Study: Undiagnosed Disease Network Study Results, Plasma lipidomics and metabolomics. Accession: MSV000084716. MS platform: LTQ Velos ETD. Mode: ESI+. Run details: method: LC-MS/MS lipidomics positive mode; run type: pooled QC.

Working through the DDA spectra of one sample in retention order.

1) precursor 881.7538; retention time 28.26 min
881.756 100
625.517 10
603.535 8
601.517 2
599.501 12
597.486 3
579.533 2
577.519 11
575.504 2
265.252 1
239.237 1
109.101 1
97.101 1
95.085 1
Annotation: Likely formula C55H102O6 ([M+Na]+, ion C55H102NaO6+). Likely class: Glycerolipids. Confidence 0.94.
Peak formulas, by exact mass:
  881.756 C55H102NaO6+ (precursor)
  625.517 C39H70NaO4+
  603.535 C39H71O4+
  597.486 C37H66NaO4+
  577.519 C37H69O4+
  575.504 C37H67O4+
  265.252 C18H33O+
  239.237 C16H31O+
  109.101 C8H13+
  97.101 C7H13+
  95.085 C7H11+

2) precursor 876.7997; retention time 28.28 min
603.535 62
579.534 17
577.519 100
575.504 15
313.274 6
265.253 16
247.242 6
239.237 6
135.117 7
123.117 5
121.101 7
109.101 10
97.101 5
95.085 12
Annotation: triacylglycerol; TG 52:2; C55H102O6; [M+NH4]+.
Peak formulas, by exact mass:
  603.535 C39H71O4+
  579.534 C37H71O4+
  577.519 C37H69O4+
  575.504 C37H67O4+
  313.274 C19H37O3+
  265.253 C18H33O+
  247.242 C18H31+
  239.237 C16H31O+
  135.117 C10H15+
  123.117 C9H15+
  121.101 C9H13+
  109.101 C8H13+
  97.101 C7H13+
  95.085 C7H11+

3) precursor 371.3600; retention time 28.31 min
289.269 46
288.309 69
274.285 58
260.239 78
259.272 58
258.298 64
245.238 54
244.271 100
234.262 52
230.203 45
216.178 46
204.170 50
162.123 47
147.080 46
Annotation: Not annotated.

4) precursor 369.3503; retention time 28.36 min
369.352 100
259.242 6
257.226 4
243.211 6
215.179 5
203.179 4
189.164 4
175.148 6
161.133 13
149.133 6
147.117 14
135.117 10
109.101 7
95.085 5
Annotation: The ion is C27H45+. Likely class: Steroids and steroid derivatives. Confidence 1.00.
Peak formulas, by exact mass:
  369.352 C27H45+ (precursor)
  259.242 C19H31+ (C8H14 lost)
  257.226 C19H29+ (C8H16 lost)
  243.211 C18H27+ (C9H18 lost)
  215.179 C16H23+ (C11H22 lost)
  203.179 C15H23+ (C12H22 lost)
  189.164 C14H21+ (C13H24 lost)
  175.148 C13H19+ (C14H26 lost)
  161.133 C12H17+
  149.133 C11H17+
  147.117 C11H15+
  135.117 C10H15+
  109.101 C8H13+
  95.085 C7H11+

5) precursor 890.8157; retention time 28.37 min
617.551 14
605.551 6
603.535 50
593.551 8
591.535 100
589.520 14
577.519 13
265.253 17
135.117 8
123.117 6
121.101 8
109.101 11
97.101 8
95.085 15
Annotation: triacylglycerol; TG 53:2; C56H104O6; [M+NH4]+.
Peak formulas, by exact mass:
  617.551 C40H73O4+
  605.551 C39H73O4+
  603.535 C39H71O4+
  593.551 C38H73O4+
  591.535 C38H71O4+
  589.520 C38H69O4+
  577.519 C37H69O4+
  265.253 C18H33O+
  135.117 C10H15+
  123.117 C9H15+
  121.101 C9H13+
  109.101 C8H13+
  97.101 C7H13+
  95.085 C7H11+

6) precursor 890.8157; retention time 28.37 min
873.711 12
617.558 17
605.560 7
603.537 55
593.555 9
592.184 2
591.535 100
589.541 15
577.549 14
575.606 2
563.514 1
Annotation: Level 3: TG 53:2 | C56H104O6 | [M+NH4]+.
Peak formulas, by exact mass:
  603.537 C39H71O4+
  591.535 C38H71O4+
  589.541 C35H73O6+

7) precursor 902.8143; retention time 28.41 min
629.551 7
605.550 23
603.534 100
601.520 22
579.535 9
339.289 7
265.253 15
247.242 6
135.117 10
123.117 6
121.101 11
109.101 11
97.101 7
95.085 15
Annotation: Level 3: TG 54:3 | C57H104O6 | [M+NH4]+.
Peak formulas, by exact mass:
  629.551 C41H73O4+
  605.550 C39H73O4+
  603.534 C39H71O4+
  601.520 C39H69O4+
  579.535 C37H71O4+
  339.289 C21H39O3+
  265.253 C18H33O+
  247.242 C18H31+
  135.117 C10H15+
  123.117 C9H15+
  121.101 C9H13+
  109.101 C8H13+
  97.101 C7H13+
  95.085 C7H11+

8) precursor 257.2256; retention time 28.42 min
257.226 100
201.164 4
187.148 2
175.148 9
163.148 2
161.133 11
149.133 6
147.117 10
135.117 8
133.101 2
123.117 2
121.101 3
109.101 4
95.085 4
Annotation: The ion is C19H29+. Likely class: Steroids and steroid derivatives. Confidence 1.00.
Peak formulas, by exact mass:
  257.226 C19H29+ (precursor)
  201.164 C15H21+ (C4H8 lost)
  187.148 C14H19+ (C5H10 lost)
  175.148 C13H19+ (C6H10 lost)
  163.148 C12H19+ (C7H10 lost)
  161.133 C12H17+ (C7H12 lost)
  149.133 C11H17+ (C8H12 lost)
  147.117 C11H15+ (C8H14 lost)
  135.117 C10H15+ (C9H14 lost)
  133.101 C10H13+ (C9H16 lost)
  123.117 C9H15+ (C10H14 lost)
  121.101 C9H13+ (C10H16 lost)
  109.101 C8H13+ (C11H16 lost)
  95.085 C7H11+ (C12H18 lost)

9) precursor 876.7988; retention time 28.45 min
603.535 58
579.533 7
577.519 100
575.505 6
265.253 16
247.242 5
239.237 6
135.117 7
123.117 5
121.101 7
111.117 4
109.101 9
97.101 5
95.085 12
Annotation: triacylglycerol; TG 52:2; C55H102O6; [M+NH4]+.
Peak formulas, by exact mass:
  603.535 C39H71O4+
  579.533 C37H71O4+
  577.519 C37H69O4+
  575.505 C37H67O4+
  265.253 C18H33O+
  247.242 C18H31+
  239.237 C16H31O+
  135.117 C10H15+
  123.117 C9H15+
  121.101 C9H13+
  109.101 C8H13+
  97.101 C7H13+
  95.085 C7H11+

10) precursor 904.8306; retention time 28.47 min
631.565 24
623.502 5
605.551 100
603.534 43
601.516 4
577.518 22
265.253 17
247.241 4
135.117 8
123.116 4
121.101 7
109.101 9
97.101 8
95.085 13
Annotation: Level 3: TG 54:2 | C57H106O6 | [M+NH4]+.
Peak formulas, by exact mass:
  631.565 C41H75O4+
  605.551 C39H73O4+
  603.534 C39H71O4+
  577.518 C37H69O4+
  265.253 C18H33O+
  135.117 C10H15+
  123.116 C9H15+
  121.101 C9H13+
  109.101 C8H13+
  97.101 C7H13+
  95.085 C7H11+

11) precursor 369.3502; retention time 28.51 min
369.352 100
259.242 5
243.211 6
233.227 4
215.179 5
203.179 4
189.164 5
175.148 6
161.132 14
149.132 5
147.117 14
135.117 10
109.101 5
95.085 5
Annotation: The ion is C27H45+. Likely class: Steroids and steroid derivatives. Confidence 1.00.
Peak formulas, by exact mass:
  369.352 C27H45+ (precursor)
  259.242 C19H31+ (C8H14 lost)
  243.211 C18H27+ (C9H18 lost)
  233.227 C17H29+ (C10H16 lost)
  215.179 C16H23+ (C11H22 lost)
  203.179 C15H23+ (C12H22 lost)
  189.164 C14H21+ (C13H24 lost)
  175.148 C13H19+ (C14H26 lost)
  161.132 C12H17+
  149.132 C11H17+
  147.117 C11H15+
  135.117 C10H15+
  109.101 C8H13+
  95.085 C7H11+

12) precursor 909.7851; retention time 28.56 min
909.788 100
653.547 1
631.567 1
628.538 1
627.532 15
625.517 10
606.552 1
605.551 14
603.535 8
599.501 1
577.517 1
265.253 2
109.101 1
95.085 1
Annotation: Likely formula C57H106O6 ([M+Na]+, ion C57H106NaO6+). Likely class: Glycerolipids. Confidence 0.95.
Peak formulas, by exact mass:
  909.788 C57H106NaO6+ (precursor)
  653.547 C41H74NaO4+
  631.567 C41H75O4+
  625.517 C39H70NaO4+
  605.551 C39H73O4+
  603.535 C39H71O4+
  265.253 C18H33O+
  109.101 C8H13+
  95.085 C7H11+

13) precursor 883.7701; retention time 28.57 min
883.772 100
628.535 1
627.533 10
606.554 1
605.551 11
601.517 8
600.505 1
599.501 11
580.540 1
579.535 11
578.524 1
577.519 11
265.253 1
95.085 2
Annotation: Likely formula C55H104O6 ([M+Na]+, ion C55H104NaO6+). Likely class: Glycerolipids. Confidence 0.99.
Peak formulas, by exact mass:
  883.772 C55H104NaO6+ (precursor)
  627.533 C39H72NaO4+
  605.551 C39H73O4+
  599.501 C37H68NaO4+
  579.535 C37H71O4+
  577.519 C37H69O4+
  265.253 C18H33O+
  95.085 C7H11+

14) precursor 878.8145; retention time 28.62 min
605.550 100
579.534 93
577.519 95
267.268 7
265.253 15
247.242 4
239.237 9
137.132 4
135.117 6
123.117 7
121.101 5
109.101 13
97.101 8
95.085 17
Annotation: triacylglycerol; TG 52:1; C55H104O6; [M+NH4]+. Sum composition; the individual chains are not resolved.
Peak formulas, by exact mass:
  605.550 C39H73O4+
  579.534 C37H71O4+
  577.519 C37H69O4+
  267.268 C18H35O+
  265.253 C18H33O+
  247.242 C18H31+
  239.237 C16H31O+
  137.132 C10H17+
  135.117 C10H15+
  123.117 C9H15+
  121.101 C9H13+
  109.101 C8H13+
  97.101 C7H13+
  95.085 C7H11+

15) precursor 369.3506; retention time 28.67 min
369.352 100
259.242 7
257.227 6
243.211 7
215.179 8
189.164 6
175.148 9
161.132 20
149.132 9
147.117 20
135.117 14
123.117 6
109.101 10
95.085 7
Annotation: The ion is C27H45+. Likely class: Steroids and steroid derivatives. Confidence 1.00.
Peak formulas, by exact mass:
  369.352 C27H45+ (precursor)
  259.242 C19H31+ (C8H14 lost)
  257.227 C19H29+ (C8H16 lost)
  243.211 C18H27+ (C9H18 lost)
  215.179 C16H23+ (C11H22 lost)
  189.164 C14H21+ (C13H24 lost)
  175.148 C13H19+ (C14H26 lost)
  161.132 C12H17+
  149.132 C11H17+
  147.117 C11H15+
  135.117 C10H15+
  123.117 C9H15+
  109.101 C8H13+
  95.085 C7H11+

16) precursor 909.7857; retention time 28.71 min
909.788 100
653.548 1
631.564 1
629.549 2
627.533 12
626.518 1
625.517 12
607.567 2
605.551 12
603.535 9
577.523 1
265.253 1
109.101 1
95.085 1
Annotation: Likely formula C57H106O6 ([M+Na]+, ion C57H106NaO6+). Likely class: Glycerolipids. Confidence 0.99.
Peak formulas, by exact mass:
  909.788 C57H106NaO6+ (precursor)
  653.548 C41H74NaO4+
  625.517 C39H70NaO4+
  607.567 C39H75O4+
  605.551 C39H73O4+
  603.535 C39H71O4+
  265.253 C18H33O+
  109.101 C8H13+
  95.085 C7H11+

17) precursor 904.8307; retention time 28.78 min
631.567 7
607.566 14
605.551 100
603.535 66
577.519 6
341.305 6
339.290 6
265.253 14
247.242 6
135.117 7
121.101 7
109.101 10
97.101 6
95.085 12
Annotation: Level 3: TG 54:2 | C57H106O6 | [M+NH4]+.
Peak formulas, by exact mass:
  631.567 C41H75O4+
  607.566 C39H75O4+
  605.551 C39H73O4+
  603.535 C39H71O4+
  577.519 C37H69O4+
  341.305 C21H41O3+
  339.290 C21H39O3+
  265.253 C18H33O+
  247.242 C18H31+
  135.117 C10H15+
  121.101 C9H13+
  109.101 C8H13+
  97.101 C7H13+
  95.085 C7H11+

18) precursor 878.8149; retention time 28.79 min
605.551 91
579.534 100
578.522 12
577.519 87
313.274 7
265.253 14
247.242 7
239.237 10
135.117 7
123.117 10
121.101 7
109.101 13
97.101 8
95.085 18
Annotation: Lipid: TG 52:1 (C55H104O6, [M+NH4]+).
Peak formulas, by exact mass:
  605.551 C39H73O4+
  579.534 C37H71O4+
  577.519 C37H69O4+
  313.274 C19H37O3+
  265.253 C18H33O+
  247.242 C18H31+
  239.237 C16H31O+
  135.117 C10H15+
  123.117 C9H15+
  121.101 C9H13+
  109.101 C8H13+
  97.101 C7H13+
  95.085 C7H11+

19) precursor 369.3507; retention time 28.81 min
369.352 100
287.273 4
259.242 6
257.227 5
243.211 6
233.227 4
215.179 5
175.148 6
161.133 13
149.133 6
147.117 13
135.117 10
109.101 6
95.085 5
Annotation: The ion is C27H45+. Likely class: Steroids and steroid derivatives. Confidence 1.00.
Peak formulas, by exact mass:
  369.352 C27H45+ (precursor)
  287.273 C21H35+ (C6H10 lost)
  259.242 C19H31+ (C8H14 lost)
  257.227 C19H29+ (C8H16 lost)
  243.211 C18H27+ (C9H18 lost)
  233.227 C17H29+ (C10H16 lost)
  215.179 C16H23+ (C11H22 lost)
  175.148 C13H19+ (C14H26 lost)
  161.133 C12H17+
  149.133 C11H17+
  147.117 C11H15+
  135.117 C10H15+
  109.101 C8H13+
  95.085 C7H11+

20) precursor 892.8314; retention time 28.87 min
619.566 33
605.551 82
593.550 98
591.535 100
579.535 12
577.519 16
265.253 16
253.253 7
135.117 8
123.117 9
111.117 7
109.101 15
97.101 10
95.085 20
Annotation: Level 3: TG 53:1 | C56H106O6 | [M+NH4]+.
Peak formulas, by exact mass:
  619.566 C40H75O4+
  605.551 C39H73O4+
  593.550 C38H73O4+
  591.535 C38H71O4+
  579.535 C37H71O4+
  577.519 C37H69O4+
  265.253 C18H33O+
  253.253 C17H33O+
  135.117 C10H15+
  123.117 C9H15+
  111.117 C8H15+
  109.101 C8H13+
  97.101 C7H13+
  95.085 C7H11+

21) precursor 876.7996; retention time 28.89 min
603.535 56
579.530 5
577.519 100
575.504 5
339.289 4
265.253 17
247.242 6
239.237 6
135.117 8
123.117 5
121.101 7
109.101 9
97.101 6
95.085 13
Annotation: [M+NH4]+ of TG 52:2, C55H102O6 (rule-based lipid annotation).
Peak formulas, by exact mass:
  603.535 C39H71O4+
  577.519 C37H69O4+
  575.504 C37H67O4+
  265.253 C18H33O+
  247.242 C18H31+
  239.237 C16H31O+
  135.117 C10H15+
  123.117 C9H15+
  121.101 C9H13+
  109.101 C8H13+
  97.101 C7H13+
  95.085 C7H11+

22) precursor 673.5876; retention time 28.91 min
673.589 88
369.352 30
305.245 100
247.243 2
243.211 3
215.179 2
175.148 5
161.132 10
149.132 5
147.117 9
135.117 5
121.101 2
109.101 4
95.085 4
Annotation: Likely formula C45H78O2 ([M+Na]+, ion C45H78NaO2+). Likely class: Steroids and steroid derivatives. Confidence 0.97.
Peak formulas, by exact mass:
  673.589 C45H78NaO2+ (precursor)
  369.352 C27H45+
  305.245 C18H34NaO2+
  175.148 C13H19+
  161.132 C12H17+
  149.132 C11H17+
  147.117 C11H15+
  135.117 C10H15+
  109.101 C8H13+

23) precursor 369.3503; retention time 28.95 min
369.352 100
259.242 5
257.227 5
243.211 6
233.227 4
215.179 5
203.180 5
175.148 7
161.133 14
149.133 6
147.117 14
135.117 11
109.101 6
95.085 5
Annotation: The ion is C27H45+. Likely class: Steroids and steroid derivatives. Confidence 1.00.
Peak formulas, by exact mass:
  369.352 C27H45+ (precursor)
  259.242 C19H31+ (C8H14 lost)
  257.227 C19H29+ (C8H16 lost)
  243.211 C18H27+ (C9H18 lost)
  233.227 C17H29+ (C10H16 lost)
  215.179 C16H23+ (C11H22 lost)
  203.180 C15H23+ (C12H22 lost)
  175.148 C13H19+ (C14H26 lost)
  161.133 C12H17+
  149.133 C11H17+
  147.117 C11H15+
  135.117 C10H15+
  109.101 C8H13+
  95.085 C7H11+

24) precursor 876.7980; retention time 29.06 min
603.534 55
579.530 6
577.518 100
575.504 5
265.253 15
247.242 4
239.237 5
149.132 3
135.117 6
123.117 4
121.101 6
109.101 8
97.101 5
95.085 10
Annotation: triacylglycerol; TG 52:2; C55H102O6; [M+NH4]+.
Peak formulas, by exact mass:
  603.534 C39H71O4+
  577.518 C37H69O4+
  575.504 C37H67O4+
  265.253 C18H33O+
  247.242 C18H31+
  239.237 C16H31O+
  135.117 C10H15+
  123.117 C9H15+
  121.101 C9H13+
  109.101 C8H13+
  97.101 C7H13+
  95.085 C7H11+

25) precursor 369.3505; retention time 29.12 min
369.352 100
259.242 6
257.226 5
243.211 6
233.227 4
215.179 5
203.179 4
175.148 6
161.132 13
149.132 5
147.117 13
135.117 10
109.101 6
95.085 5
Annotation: The ion is C27H45+. Likely class: Steroids and steroid derivatives. Confidence 1.00.
Peak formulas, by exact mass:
  369.352 C27H45+ (precursor)
  259.242 C19H31+ (C8H14 lost)
  257.226 C19H29+ (C8H16 lost)
  243.211 C18H27+ (C9H18 lost)
  233.227 C17H29+ (C10H16 lost)
  215.179 C16H23+ (C11H22 lost)
  203.179 C15H23+ (C12H22 lost)
  175.148 C13H19+ (C14H26 lost)
  161.132 C12H17+
  149.132 C11H17+
  147.117 C11H15+
  135.117 C10H15+
  109.101 C8H13+
  95.085 C7H11+

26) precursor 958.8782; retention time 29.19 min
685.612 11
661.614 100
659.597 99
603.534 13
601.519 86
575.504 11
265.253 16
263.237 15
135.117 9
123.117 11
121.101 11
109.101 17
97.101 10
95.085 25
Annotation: Lipid: TG 58:3 (C61H112O6, [M+NH4]+).
Peak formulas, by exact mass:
  685.612 C45H81O4+
  661.614 C43H81O4+
  659.597 C43H79O4+
  603.534 C39H71O4+
  601.519 C39H69O4+
  575.504 C37H67O4+
  265.253 C18H33O+
  263.237 C18H31O+
  135.117 C10H15+
  123.117 C9H15+
  121.101 C9H13+
  109.101 C8H13+
  97.101 C7H13+
  95.085 C7H11+

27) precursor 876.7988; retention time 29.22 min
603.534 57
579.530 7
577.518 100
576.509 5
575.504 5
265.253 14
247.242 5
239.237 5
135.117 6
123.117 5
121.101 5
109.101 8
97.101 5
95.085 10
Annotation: triacylglycerol; TG 52:2; C55H102O6; [M+NH4]+.
Peak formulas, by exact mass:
  603.534 C39H71O4+
  577.518 C37H69O4+
  575.504 C37H67O4+
  265.253 C18H33O+
  247.242 C18H31+
  239.237 C16H31O+
  135.117 C10H15+
  123.117 C9H15+
  121.101 C9H13+
  109.101 C8H13+
  97.101 C7H13+
  95.085 C7H11+

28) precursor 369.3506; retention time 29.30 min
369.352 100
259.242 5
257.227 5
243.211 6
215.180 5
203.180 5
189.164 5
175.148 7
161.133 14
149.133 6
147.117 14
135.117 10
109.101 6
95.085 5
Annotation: The ion is C27H45+. Likely class: Steroids and steroid derivatives. May be an in-source fragment. Confidence 1.00.
Peak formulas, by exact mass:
  369.352 C27H45+ (precursor)
  259.242 C19H31+ (C8H14 lost)
  257.227 C19H29+ (C8H16 lost)
  243.211 C18H27+ (C9H18 lost)
  215.180 C16H23+ (C11H22 lost)
  203.180 C15H23+ (C12H22 lost)
  189.164 C14H21+ (C13H24 lost)
  175.148 C13H19+ (C14H26 lost)
  161.133 C12H17+
  149.133 C11H17+
  147.117 C11H15+
  135.117 C10H15+
  109.101 C8H13+
  95.085 C7H11+

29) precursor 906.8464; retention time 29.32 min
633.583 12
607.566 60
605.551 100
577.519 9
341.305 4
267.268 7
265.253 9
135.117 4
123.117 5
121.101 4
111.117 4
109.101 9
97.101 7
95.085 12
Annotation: triacylglycerol; TG 54:1; C57H108O6; [M+NH4]+.
Peak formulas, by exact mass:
  633.583 C41H77O4+
  607.566 C39H75O4+
  605.551 C39H73O4+
  577.519 C37H69O4+
  341.305 C21H41O3+
  267.268 C18H35O+
  265.253 C18H33O+
  123.117 C9H15+
  121.101 C9H13+
  109.101 C8H13+
  97.101 C7H13+
  95.085 C7H11+

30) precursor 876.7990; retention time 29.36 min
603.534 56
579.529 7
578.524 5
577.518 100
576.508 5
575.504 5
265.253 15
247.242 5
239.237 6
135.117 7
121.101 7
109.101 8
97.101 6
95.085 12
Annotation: Lipid: TG 52:2 (C55H102O6, [M+NH4]+).
Peak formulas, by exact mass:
  603.534 C39H71O4+
  577.518 C37H69O4+
  575.504 C37H67O4+
  265.253 C18H33O+
  247.242 C18H31+
  239.237 C16H31O+
  135.117 C10H15+
  121.101 C9H13+
  109.101 C8H13+
  97.101 C7H13+
  95.085 C7H11+

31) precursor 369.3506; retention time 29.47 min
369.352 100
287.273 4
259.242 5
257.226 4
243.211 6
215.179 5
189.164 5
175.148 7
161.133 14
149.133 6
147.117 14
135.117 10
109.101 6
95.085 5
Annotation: The ion is C27H45+. Likely class: Steroids and steroid derivatives. Confidence 1.00.
Peak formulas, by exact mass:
  369.352 C27H45+ (precursor)
  287.273 C21H35+ (C6H10 lost)
  259.242 C19H31+ (C8H14 lost)
  257.226 C19H29+ (C8H16 lost)
  243.211 C18H27+ (C9H18 lost)
  215.179 C16H23+ (C11H22 lost)
  189.164 C14H21+ (C13H24 lost)
  175.148 C13H19+ (C14H26 lost)
  161.133 C12H17+
  149.133 C11H17+
  147.117 C11H15+
  135.117 C10H15+
  109.101 C8H13+
  95.085 C7H11+

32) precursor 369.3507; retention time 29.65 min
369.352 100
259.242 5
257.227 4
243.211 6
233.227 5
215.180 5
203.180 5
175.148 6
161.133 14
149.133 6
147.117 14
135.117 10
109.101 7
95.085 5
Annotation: The ion is C27H45+. Likely class: Steroids and steroid derivatives. Confidence 1.00.
Peak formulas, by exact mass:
  369.352 C27H45+ (precursor)
  259.242 C19H31+ (C8H14 lost)
  257.227 C19H29+ (C8H16 lost)
  243.211 C18H27+ (C9H18 lost)
  233.227 C17H29+ (C10H16 lost)
  215.180 C16H23+ (C11H22 lost)
  203.180 C15H23+ (C12H22 lost)
  175.148 C13H19+ (C14H26 lost)
  161.133 C12H17+
  149.133 C11H17+
  147.117 C11H15+
  135.117 C10H15+
  109.101 C8H13+
  95.085 C7H11+

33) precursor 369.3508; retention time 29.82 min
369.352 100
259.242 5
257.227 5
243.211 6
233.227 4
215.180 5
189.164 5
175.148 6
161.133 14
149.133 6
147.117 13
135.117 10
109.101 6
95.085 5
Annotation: The ion is C27H45+. Likely class: Steroids and steroid derivatives. Confidence 1.00.
Peak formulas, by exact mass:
  369.352 C27H45+ (precursor)
  259.242 C19H31+ (C8H14 lost)
  257.227 C19H29+ (C8H16 lost)
  243.211 C18H27+ (C9H18 lost)
  233.227 C17H29+ (C10H16 lost)
  215.180 C16H23+ (C11H22 lost)
  189.164 C14H21+ (C13H24 lost)
  175.148 C13H19+ (C14H26 lost)
  161.133 C12H17+
  149.133 C11H17+
  147.117 C11H15+
  135.117 C10H15+
  109.101 C8H13+
  95.085 C7H11+
